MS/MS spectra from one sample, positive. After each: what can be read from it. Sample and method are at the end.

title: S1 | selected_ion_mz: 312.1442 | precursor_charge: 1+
• 87.031 5
• 91.055 10 C7H7+
• 103.054 6 C8H7+
• 105.034 30 C7H5O+
• 105.070 6 C8H9+
• 120.080 27 C8H10N+ (C7H12O6 lost)
• 130.065 10 C9H8N+ (C6H14O6 lost)
• 131.050 6
• 132.081 27 C9H10N+ (C6H12O6 lost)
• 144.081 10 C10H10N+ (C5H12O6 lost)
• 145.074 31
• 149.060 100 C9H9O2+ (C6H13NO4 lost)
• 162.091 12 C10H12NO+ (C5H10O5 lost)
• 174.092 16 C11H12NO+ (C4H10O5 lost)
• 190.086 10 C11H12NO2+ (C4H10O4 lost)
• 230.116 7
• 248.128 54 C14H18NO3+ (CH2O2 + H2O lost)
• 249.130 8
• 258.111 5
• 276.122 38 C15H18NO4+ (2 H2O lost)
• 277.127 7
• 294.133 14 C15H20NO5+ (H2O lost)
//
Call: C15H22NO6+; most likely C15H21NO6 as [M+H]+. No structure assigned. Elutes at 53 s.

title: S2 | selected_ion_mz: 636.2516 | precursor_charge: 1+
• 97.029 2
• 120.080 3
• 129.055 3
• 132.080 2
• 145.050 2
• 166.086 9 C9H12NO2+
• 178.086 7 C10H12NO2+
• 244.097 5 C14H14NO3+
• 264.124 9 C14H18NO4+
• 274.111 4
• 282.133 5 C14H20NO5+
• 292.117 22 C15H18NO5+
• 293.121 5
• 294.127 3
• 310.128 100 C15H20NO6+
• 311.131 18
• 312.135 3
• 337.107 3
• 472.181 32 C21H30NO11+ (C6H12O5 lost)
• 473.183 7
• 618.245 3
• 619.243 3
//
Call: C27H42NO16+; most likely C27H41NO16 as [M+H]+. No structure assigned. Likely class: Organooxygen compounds. Elutes at 82 s.

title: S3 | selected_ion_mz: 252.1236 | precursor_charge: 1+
• 103.054 9 C8H7+ (C5H11NO4 lost)
• 105.033 4 C7H5O+ (C6H13NO3 lost)
• 105.070 12 C8H9+ (C5H9NO4 lost)
• 106.074 3
• 107.050 3
• 117.058 13 C8H7N+•
• 119.074 8
• 121.066 3
• 130.066 16 C9H8N+ (C4H10O4 lost)
• 132.081 100 C9H10N+ (C4H8O4 lost)
• 133.085 7
• 178.085 9 C10H12NO2+ (C3H6O2 lost)
• 197.012 5
• 206.117 22 C12H16NO2+ (CH2O2 lost)
• 215.022 5
• 237.161 6
//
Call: C13H18NO4+; most likely C13H17NO4 as [M+H]+. No structure assigned. Likely class: Carboxylic acids and derivatives. Elutes at 133 s.
Ranked candidates for C13H17NO4 [M+H]+: 2-[(2-ethoxy-2-oxoethyl)amino]-3-phenylpropanoic acid, CCOC(=O)CNC(Cc1ccccc1)C(=O)O (0.21); none of these (0.79)

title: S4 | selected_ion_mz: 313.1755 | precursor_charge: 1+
• 102.092 12 C5H12NO+
• 105.033 33 C7H5O+
• 123.117 5 C9H15+ (C6H10N2O5 lost)
• 149.059 100 C9H9O2+ (C6H16N2O3 lost)
• 150.063 6
• 223.146 2
• 233.127 4
• 251.139 14 C13H19N2O3+ (C2H6O2 lost)
• 269.148 6 C13H21N2O4+ (C2H4O lost)
• 295.162 4
• 313.175 7 precursor
//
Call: Best formula C15H24N2O5 as [M+H]+; not identified further. Elutes at 141 s.

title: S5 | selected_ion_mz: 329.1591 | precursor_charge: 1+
• 85.030 6
• 105.034 21 C7H5O+
• 107.049 73 C7H7O+
• 108.052 5
• 127.037 3
• 131.048 3
• 145.063 4
• 149.060 100 C9H9O2+ (C7H16O5 lost)
• 149.095 11
• 150.064 3
• 157.063 2
• 173.060 13 C11H9O2+ (C5H16O5 lost)
• 187.074 2
• 203.066 2
• 215.071 3
• 215.107 3
• 233.079 8
• 252.114 2
//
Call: C16H25O7+; most likely C16H24O7 as [M+H]+. No structure assigned. Elutes at 148 s.
Ranked candidates for C16H24O7 [M+H]+: Rhododendrin, CC(CCc1ccc(O)cc1)OC1OC(CO)C(O)C(O)C1O (0.47); CC(O)CCc1ccc(OC2OC(CO)C(O)C(O)C2O)cc1 (0.08); none of these (0.45)

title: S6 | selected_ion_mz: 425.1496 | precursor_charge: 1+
• 92.050 17 C6H6N+
• 93.058 9 C6H7N+•
• 108.044 44 C6H6NO+
• 121.053 8
• 122.062 14
• 123.044 7 C7H7O2+
• 124.086 69 C6H10N3+
• 139.039 8 C7H7O3+
• 147.066 7 C7H7N4+
• 156.011 74 C6H6NO2S+
• 180.989 8
• 186.033 14
• 204.043 82 C6H10N3O3S+
• 205.045 9
• 238.108 65 C12H16NO4+ (C6H9N3O2S lost)
• 239.114 9 C10H15N4O3+ (C8H10O3S lost)
• 241.020 8 C7H5N4O6+ (C11H20S lost)
• 241.142 16 C11H19N3O3+•
• 254.101 8
• 279.093 9 C14H17NO3S+•
• 302.070 30 C12H16NO6S+ (C6H9N3 lost)
• 425.150 100 precursor
//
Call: C18H25N4O6S+; most likely C18H24N4O6S as [M+H]+. No structure assigned. Likely class: Benzene and substituted derivatives. Elutes at 159 s.
Ranked candidates for C18H24N4O6S [M+H]+: Cc1cc(C)nc(NS(=O)(=O)c2ccc(NC3OC(C)C(O)C(O)C3O)cc2)n1 (in silico) (0.22); none of these (0.78)

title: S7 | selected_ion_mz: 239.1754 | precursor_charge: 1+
• 109.076 6 C6H9N2+ (C7H14O2 lost)
• 110.084 24
• 123.091 11 C7H11N2+ (C6H12O2 lost)
• 124.099 3
• 193.170 17 C12H21N2+ (CH2O2 lost)
• 221.165 100 C13H21N2O+ (H2O lost)
• 222.168 11
• 239.175 51 precursor
//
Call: C13H23N2O2+; most likely C13H22N2O2 as [M+H]+. No structure assigned. Elutes at 185 s.

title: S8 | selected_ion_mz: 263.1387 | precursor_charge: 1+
• 110.085 4
• 162.091 3
• 169.074 3
• 176.067 3
• 178.050 3
• 190.086 11 C11H12NO2+ (C3H7NO lost)
• 191.091 4
• 192.065 3
• 201.101 28 C12H13N2O+ (C2H6O2 lost)
• 202.106 4
• 216.088 3
• 217.097 23 C12H13N2O2+ (C2H6O lost)
• 218.104 15 C12H14N2O2+•
• 219.113 12 C12H15N2O2+ (C2H4O lost)
• 222.110 10
• 231.112 16 C13H15N2O2+ (CH4O lost)
• 233.092 35 C12H13N2O3+ (C2H6 lost)
• 234.092 3
• 247.107 79 C13H15N2O3+ (CH4 lost)
• 248.113 23
• 249.116 3
• 263.139 100 precursor
//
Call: C14H19N2O3+; most likely C14H18N2O3 as [M+H]+. No structure assigned. Elutes at 195 s.

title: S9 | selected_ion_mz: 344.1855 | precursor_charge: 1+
• 91.055 100 C7H7+
• 92.059 7
• 105.034 23 C7H5O+
• 106.037 3
• 148.077 4
• 163.075 23 C10H11O2+ (C10H15NO2 lost)
• 164.079 4
• 166.077 4
• 179.087 2
• 181.048 5
• 181.101 28 C14H13+ (C6H13NO4 lost)
• 182.103 3
• 210.127 4
• 234.113 7 C13H16NO3+ (C7H10O lost)
• 235.117 2
• 326.175 82 C20H24NO3+ (H2O lost)
• 327.178 16
• 344.188 4 precursor
//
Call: Ion formula C20H26NO4+; adduct and structure open. Likely class: Benzene and substituted derivatives. Elutes at 219 s.

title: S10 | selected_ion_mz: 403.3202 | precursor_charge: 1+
• 119.086 15 C9H11+
• 133.101 16 C10H13+
• 145.100 44 C11H13+
• 147.115 31
• 159.116 29 C12H15+
• 161.133 20 C12H17+
• 171.117 14 C13H15+
• 173.131 17
• 185.130 13
• 187.148 15 C14H19+
• 199.148 21 C15H19+
• 213.161 26
• 215.180 18 C16H23+ (C10H20O3 lost)
• 227.179 20 C17H23+ (C9H20O3 lost)
• 239.179 25
• 253.195 32
• 255.209 21
• 281.226 17
• 349.288 17 C26H37+ (3 H2O lost)
• 367.300 22 C26H39O+ (2 H2O lost)
• 385.310 100 C26H41O2+ (H2O lost)
• 386.313 23
//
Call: C26H43O3+; most likely C26H46O5 as [M+H-2H2O]+. No structure assigned. Likely class: Steroids and steroid derivatives. Elutes at 308 s.
Ranked candidates for C26H46O5 [M+H-2H2O]+: CC(CCC(O)CCO)C1CCC2C3C(O)CC4CC(O)CCC4(C)C3CC(O)C12C (0.09); CC(CCCC(O)CO)C1CCC2C3C(O)CC4CC(O)CCC4(C)C3CC(O)C12C (in silico) (0.08); CC(O)C(O)CCC(C)C1CCC2C3C(O)CC4CC(O)CCC4(C)C3CC(O)C12C (0.07); CC(CC(O)CCCO)C1CCC2C3C(O)CC4CC(O)CCC4(C)C3CC(O)C12C (0.05); none of these (0.71)

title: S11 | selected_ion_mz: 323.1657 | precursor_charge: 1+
• 105.070 14 C8H9+
• 107.049 25 C7H7O+
• 133.065 77 C9H9O+ (C12H14O2 lost)
• 146.072 17 C10H10O+•
• 151.075 52 C9H11O2+ (C12H12O lost)
• 160.051 13 C10H8O2+•
• 161.059 94 C10H9O2+ (C11H14O lost)
• 171.082 14
• 175.073 19
• 176.083 100 C11H12O2+•
• 177.088 33
• 185.097 25 C13H13O+ (C8H10O2 lost)
• 188.083 15 C12H12O2+•
• 189.092 19
• 202.097 15
• 243.100 22
• 259.168 28
• 267.100 13
• 269.118 12
• 281.116 16 C18H17O3+ (C3H6 lost)
• 321.200 16
• 323.167 18 precursor
//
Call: Ion formula C21H23O3+; adduct and structure open. Elutes at 352 s.

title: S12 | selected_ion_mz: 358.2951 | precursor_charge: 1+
• 71.085 3
• 79.057 3
• 81.070 3
• 83.087 3
• 85.029 100 C4H5O2+
• 86.033 5
• 95.087 4
• 105.034 33 C7H5O+
• 121.028 26 C7H5O2+
• 122.028 2
• 133.064 3
• 133.102 3
• 144.102 15 C7H14NO2+
• 161.133 4 C12H17+ (C8H23NO4 lost)
• 163.075 32 C10H11O2+ (C10H29NO2 lost)
• 164.076 3
• 179.070 22
• 180.071 3
• 197.188 7
• 299.221 25 C17H31O4+ (C3H9N lost)
• 300.225 3
• 358.295 63 precursor
//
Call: acylcarnitine; CAR 13:0; C20H39NO4; [M+H]+. Elutes at 355 s.

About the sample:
Sample origin: Homo sapiens
Acquired on: maXis
Preparation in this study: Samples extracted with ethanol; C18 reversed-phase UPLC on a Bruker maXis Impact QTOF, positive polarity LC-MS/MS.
Clinical group: healthy late preterm infant
Method: C18 RP-UPLC maXis Impact positive mode
Material: feces
Tags: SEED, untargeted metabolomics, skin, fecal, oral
